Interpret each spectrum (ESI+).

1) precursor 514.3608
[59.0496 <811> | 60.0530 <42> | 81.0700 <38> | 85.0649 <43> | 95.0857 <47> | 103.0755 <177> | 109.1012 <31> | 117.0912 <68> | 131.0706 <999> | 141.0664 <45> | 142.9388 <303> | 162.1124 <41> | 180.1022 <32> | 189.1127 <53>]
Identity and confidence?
Ion C24H52NO10+, likely [M+NH4]+ of C24H48O10; structure open. Eluted at 4.0 min.
Structure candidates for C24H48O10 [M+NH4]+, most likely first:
- CC(O)COC(C)COC(C)COC(C)COC(C)COC(C)COC(C)COC(C)C(=O)O (in silico) 16%
- CC(O)COC(C)COC(C)COC(C)C(=O)OC(C)COC(C)COC(C)COC(C)CO 8%
- CC(O)COC(C)COC(C)COC(C)COC(C)COC(C)COC(C)COCCC(=O)O 4%
- other 72%

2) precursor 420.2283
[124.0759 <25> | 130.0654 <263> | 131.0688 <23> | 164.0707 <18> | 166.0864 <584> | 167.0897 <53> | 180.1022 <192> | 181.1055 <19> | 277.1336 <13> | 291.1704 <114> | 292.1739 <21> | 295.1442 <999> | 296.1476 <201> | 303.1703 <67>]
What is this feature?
Ion formula probably C25H30N3O3+. Eluted at 4.2 min.

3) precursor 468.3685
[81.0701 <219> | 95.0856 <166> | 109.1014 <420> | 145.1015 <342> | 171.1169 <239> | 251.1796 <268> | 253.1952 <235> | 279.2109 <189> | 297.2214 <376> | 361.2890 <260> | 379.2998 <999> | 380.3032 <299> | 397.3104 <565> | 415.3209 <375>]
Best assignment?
Ion C27H50NO5+, likely [M+NH4]+ of C27H46O5; structure open. Eluted at 4.1 min.

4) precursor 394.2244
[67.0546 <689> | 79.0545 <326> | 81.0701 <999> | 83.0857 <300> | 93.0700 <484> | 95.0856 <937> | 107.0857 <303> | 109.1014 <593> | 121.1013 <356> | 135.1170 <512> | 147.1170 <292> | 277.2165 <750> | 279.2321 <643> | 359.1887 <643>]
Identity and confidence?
Ion C18H36NO6S+, likely [M+NH4]+ of C18H32O6S; structure open. Class: Fatty Acyls. Eluted at 4.0 min.

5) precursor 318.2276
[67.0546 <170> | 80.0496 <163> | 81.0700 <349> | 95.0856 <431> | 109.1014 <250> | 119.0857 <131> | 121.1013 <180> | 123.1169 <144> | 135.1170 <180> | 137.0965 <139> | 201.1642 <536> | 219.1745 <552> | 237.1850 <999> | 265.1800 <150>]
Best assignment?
Ion C16H32NO5+, likely [M+NH4]+ of C16H28O5; structure open. Eluted at 4.1 min.

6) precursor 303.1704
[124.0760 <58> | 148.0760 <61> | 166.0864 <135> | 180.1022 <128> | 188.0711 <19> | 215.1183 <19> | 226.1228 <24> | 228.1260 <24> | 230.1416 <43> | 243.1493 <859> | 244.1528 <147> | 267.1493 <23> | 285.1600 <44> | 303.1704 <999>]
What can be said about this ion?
Ion formula C17H23N2O3+; adduct and structure open. Possibly formed in the source. Eluted at 4.0 min.

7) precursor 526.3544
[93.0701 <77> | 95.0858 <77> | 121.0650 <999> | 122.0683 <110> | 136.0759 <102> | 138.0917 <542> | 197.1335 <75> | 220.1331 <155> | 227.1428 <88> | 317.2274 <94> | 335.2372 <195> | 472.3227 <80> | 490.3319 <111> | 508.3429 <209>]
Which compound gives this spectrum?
Ion C32H48NO5+, likely [M+H]+ of C32H47NO5; structure open. Eluted at 4.1 min.
Structure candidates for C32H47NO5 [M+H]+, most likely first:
- CC(CCC(=O)NCCc1ccc(O)cc1)C1CCC2C3C(=O)C(O)C4CC(O)CCC4(C)C3CCC12C (in silico) 10%
- other 90%

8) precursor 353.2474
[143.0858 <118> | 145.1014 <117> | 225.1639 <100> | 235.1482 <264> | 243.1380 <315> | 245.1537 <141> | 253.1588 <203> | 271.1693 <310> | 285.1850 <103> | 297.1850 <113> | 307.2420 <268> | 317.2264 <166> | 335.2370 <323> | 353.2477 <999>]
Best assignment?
Ion formula C24H33O2+; adduct and structure open. Eluted at 4.1 min.

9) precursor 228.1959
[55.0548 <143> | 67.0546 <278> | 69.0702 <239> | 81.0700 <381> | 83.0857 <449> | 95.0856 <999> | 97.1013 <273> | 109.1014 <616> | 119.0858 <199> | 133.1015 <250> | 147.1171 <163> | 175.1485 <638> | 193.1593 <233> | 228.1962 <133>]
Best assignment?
Ion formula C13H26NO2+; adduct and structure open. Eluted at 4.1 min.

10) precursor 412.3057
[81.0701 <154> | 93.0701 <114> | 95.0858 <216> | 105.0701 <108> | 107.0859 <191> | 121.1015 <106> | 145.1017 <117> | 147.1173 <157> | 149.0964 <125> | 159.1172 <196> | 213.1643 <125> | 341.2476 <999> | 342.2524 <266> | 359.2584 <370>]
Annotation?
Ion C23H42NO5+, likely [M+NH4]+ of C23H38O5; structure open. Class: Steroids and steroid derivatives. Eluted at 4.0 min.
Structure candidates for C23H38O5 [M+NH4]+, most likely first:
- CC(CCC(=O)O)C1CCC2C1C(O)CC1C2C(O)CC2CC(O)CCC21C 24%
- CC12CCC(O)CC1CC(O)C1C2CC(O)C2(C)C(CCCC(=O)O)CCC12 19%
- Noravicholic acid, CC(CC(=O)O)C1C(O)CC2C3C(O)CC4CC(O)CCC4(C)C3CCC21C 8%
- Norcholic acid, CC(CC(=O)O)C1CCC2C3C(O)CC4CC(O)CCC4(C)C3CC(O)C12C 6%
- CC(CCC(=O)O)C1C(O)CC2C1CCC1C2C(O)CC2CC(O)CCC21C 5%
- other 38%

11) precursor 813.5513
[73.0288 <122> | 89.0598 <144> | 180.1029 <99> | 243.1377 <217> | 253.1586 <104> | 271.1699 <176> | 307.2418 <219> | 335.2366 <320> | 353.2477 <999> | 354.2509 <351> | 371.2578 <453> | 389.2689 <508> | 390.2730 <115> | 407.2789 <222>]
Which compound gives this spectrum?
Ion formula C48H77O10+; adduct and structure open. Eluted at 4.1 min.

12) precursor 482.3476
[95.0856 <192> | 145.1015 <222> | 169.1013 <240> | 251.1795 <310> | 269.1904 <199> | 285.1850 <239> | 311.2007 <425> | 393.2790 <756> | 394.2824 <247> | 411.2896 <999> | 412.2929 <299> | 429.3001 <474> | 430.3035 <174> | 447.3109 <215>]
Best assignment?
Ion C27H48NO6+, likely [M+NH4]+ of C27H44O6; structure open. Eluted at 4.1 min.

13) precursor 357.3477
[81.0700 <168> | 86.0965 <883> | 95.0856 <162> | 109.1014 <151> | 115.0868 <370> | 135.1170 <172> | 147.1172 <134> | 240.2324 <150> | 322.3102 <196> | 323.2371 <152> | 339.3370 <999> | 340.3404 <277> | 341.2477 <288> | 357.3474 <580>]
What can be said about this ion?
Ion C21H45N2O2+, likely [M+H]+ of C21H44N2O2; structure open. Eluted at 4.1 min.
Structure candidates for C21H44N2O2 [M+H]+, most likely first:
- CCCCCCCCCCCCCC(O)CC(=O)NCCCCCN (in silico) 11%
- other 89%

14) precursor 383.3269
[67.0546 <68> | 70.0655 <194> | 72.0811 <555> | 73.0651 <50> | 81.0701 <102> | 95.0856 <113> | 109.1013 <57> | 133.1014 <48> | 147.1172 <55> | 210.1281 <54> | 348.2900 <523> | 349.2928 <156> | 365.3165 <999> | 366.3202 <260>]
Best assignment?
Ion C22H43N2O3+, likely [M+H]+ of C22H42N2O3; structure open. Eluted at 4.0 min.

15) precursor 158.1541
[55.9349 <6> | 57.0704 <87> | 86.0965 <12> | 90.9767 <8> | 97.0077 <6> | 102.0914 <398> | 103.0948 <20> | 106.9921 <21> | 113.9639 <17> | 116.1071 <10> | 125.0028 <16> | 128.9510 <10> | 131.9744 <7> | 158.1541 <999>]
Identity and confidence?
Ion C9H20NO+, likely [M+H]+ of C9H19NO; structure open. Eluted at 4.1 min.

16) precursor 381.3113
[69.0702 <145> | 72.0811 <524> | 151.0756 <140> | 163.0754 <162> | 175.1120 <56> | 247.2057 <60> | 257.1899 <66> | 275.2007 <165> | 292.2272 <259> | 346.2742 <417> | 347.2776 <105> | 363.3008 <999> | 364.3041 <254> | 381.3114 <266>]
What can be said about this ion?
Ion formula C22H41N2O3+; adduct and structure open. Eluted at 4.1 min.

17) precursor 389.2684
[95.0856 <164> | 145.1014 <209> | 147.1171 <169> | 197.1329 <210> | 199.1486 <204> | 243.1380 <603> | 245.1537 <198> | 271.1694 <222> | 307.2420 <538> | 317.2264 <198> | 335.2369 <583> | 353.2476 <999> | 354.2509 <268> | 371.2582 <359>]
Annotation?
Ion formula C24H37O4+; adduct and structure open. Eluted at 4.0 min.

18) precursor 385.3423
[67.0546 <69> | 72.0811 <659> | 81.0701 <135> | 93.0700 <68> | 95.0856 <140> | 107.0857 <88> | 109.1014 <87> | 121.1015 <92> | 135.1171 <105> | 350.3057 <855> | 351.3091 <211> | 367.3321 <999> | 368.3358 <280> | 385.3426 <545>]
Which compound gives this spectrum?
Ion C22H45N2O3+, likely [M+H]+ of C22H44N2O3; structure open. Eluted at 4.2 min.

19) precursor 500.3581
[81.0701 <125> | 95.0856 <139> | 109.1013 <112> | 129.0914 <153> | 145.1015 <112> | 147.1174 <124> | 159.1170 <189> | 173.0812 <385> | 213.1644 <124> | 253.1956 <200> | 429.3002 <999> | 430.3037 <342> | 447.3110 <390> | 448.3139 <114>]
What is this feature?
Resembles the [M+NH4]+ spectrum of trihydroxycholestanoic acid (CC(CCCC(C)C1CCC2C3C(O)CC4CC(O)CCC4(C)C3CC(O)C12C)C(=O)O, m/z 468.3684); the precursor differs by +O2. Ion C27H50NO7+, neutral C27H46O7. Treat the relationship as a lead only. Eluted at 4.0 min.

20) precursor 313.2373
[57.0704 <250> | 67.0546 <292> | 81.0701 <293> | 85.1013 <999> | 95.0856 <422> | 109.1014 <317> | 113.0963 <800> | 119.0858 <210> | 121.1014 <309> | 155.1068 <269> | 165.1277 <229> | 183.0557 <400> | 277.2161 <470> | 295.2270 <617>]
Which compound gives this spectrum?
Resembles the [M+H-H2O]+ spectrum of FA 18:1;O2 (m/z 297.2424); the precursor differs by +O. Ion formula C18H33O4+. Treat the relationship as a lead only. Eluted at 4.1 min.

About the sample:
Source: Homo sapiens
MS platform: Q Exactive
Study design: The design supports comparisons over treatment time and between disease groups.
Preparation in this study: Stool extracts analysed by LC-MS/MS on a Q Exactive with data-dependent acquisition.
Clinical group: Crohn's disease
Material: feces
Time: week 2
Title: Untargeted Metabolomics Samples UCSD
